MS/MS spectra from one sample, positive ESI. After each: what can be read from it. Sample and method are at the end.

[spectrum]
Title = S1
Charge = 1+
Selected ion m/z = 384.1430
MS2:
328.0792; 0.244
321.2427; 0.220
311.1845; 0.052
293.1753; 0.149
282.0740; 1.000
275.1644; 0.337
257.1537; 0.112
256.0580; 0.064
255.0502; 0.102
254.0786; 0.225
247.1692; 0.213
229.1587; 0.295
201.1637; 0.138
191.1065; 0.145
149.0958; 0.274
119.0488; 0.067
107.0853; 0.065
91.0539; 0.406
CCCCOC(=O)C(C)Oc1ccc(Oc2ccc(C(F)(F)F)cn2)cc1 or a close isomer (C19H20F3NO4, [M+H]+). Likely class: Benzene and substituted derivatives. Confidence 0.96. Elutes at 10.4 min.
Ranked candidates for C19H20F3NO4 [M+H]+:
- 0.17 CCCCOC(=O)C(C)Oc1ccc(Oc2ccc(C(F)(F)F)cn2)cc1
- 0.83 something else
Fragment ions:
- 91.0539 C7H7+
- 107.0853 C8H11+
- 119.0488 C8H7O+
- 149.0958 C10H13O+
- 191.1065 C12H15O2+
- 201.1637 C15H21+
- 229.1587 C16H21O+
- 254.0786 C13H11F3NO+
- 255.0502 C12H8F3NO2+•
- 256.0580 C12H9F3NO2+
- 257.1537 C17H21O2+
- 282.0740 C14H11F3NO2+
- 328.0792 C15H13F3NO4+ (loss of C4H8)

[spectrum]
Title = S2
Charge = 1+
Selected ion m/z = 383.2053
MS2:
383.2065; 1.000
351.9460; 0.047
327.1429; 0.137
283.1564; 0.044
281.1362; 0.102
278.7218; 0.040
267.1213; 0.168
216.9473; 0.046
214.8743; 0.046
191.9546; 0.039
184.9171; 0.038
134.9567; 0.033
Unknown. Elutes at 10.3 min.

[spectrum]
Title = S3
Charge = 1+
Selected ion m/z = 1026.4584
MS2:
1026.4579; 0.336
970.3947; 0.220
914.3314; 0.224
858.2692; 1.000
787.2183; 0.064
Unassigned. Elutes at 10.3 min.

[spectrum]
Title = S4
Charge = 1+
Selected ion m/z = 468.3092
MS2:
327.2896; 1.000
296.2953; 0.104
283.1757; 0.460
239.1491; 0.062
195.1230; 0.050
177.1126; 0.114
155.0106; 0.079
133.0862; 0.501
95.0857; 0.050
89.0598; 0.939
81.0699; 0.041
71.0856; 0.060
lysophosphatidylethanolamine; LPE 17:0; C22H46NO7P; [M+H]+. Elutes at 10.6 min.
Fragment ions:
- 71.0856 C5H11+
- 81.0699 C6H9+
- 89.0598 C4H9O2+
- 95.0857 C7H11+
- 133.0862 C6H13O3+
- 155.0106 C3H8O5P+
- 177.1126 C8H17O4+
- 296.2953 C19H38NO+
- 327.2896 C20H39O3+

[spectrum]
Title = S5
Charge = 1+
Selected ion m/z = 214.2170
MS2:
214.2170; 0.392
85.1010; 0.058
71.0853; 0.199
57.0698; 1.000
Composition C13H28NO+; not identified further. Confidence 1.00. Elutes at 10.5 min.
Fragment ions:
- 57.0698 C4H9+
- 71.0853 C5H11+
- 85.1010 C6H13+
- 214.2170 C13H28NO+ (precursor)

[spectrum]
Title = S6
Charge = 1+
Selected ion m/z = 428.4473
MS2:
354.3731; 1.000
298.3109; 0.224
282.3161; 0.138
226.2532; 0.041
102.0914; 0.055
Likely formula C27H57NO2 ([M+H]+, ion C27H58NO2+). Confidence 0.87. Elutes at 10.3 min.
Fragment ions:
- 102.0914 C5H12NO+
- 226.2532 C15H32N+
- 282.3161 C19H40N+
- 298.3109 C19H40NO+
- 354.3731 C23H48NO+ (loss of C4H10O)

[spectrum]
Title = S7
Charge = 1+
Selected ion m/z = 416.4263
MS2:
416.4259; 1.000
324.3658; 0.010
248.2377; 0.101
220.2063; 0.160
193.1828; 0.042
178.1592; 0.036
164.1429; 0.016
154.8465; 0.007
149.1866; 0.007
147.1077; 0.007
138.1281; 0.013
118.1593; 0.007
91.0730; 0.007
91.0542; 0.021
Composition C29H54N+; not identified further. Likely class: Pyridines and derivatives. Confidence 1.00. Elutes at 10.4 min.
Fragment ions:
- 91.0542 C7H7+
- 138.1281 C9H16N+
- 164.1429 C11H18N+
- 178.1592 C12H20N+
- 220.2063 C15H26N+
- 248.2377 C17H30N+
- 416.4259 C29H54N+ (precursor)

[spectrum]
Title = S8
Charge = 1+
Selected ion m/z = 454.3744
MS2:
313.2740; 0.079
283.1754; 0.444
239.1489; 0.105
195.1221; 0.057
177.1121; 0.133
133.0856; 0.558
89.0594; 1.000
Likely formula C23H48O7 ([M+NH4]+, ion C23H52NO7+). Likely class: Organooxygen compounds. Confidence 0.98. Elutes at 10.5 min.
Ranked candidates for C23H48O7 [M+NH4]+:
- 0.13 CCCCCCCCCCCOCCOCCOCCOCCOCCOCCO
- 0.11 CCCCCCCCCC(C)OCCOCCOCCOCCOCCOCCO (in silico)
- 0.03 CCCCCCC(CCCC)OCCOCCOCCOCCOCCOCCO
- 0.03 CCCCCCCCC(CC)OCCOCCOCCOCCOCCOCCO (in silico)
- 0.70 something else
Fragment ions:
- 89.0594 C4H9O2+
- 133.0856 C6H13O3+
- 177.1121 C8H17O4+
- 195.1221 C8H19O5+
- 239.1489 C10H23O6+
- 283.1754 C12H27O7+

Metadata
Sample origin: Escherichia coli
MS platform: Orbitrap ID-X
Study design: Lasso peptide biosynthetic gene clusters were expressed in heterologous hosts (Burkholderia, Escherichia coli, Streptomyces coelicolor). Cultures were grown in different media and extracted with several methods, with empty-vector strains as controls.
Genotype: empty vector control
Method: Orbitrap ID-X LC-MS/MS
Extract: butanol
Study: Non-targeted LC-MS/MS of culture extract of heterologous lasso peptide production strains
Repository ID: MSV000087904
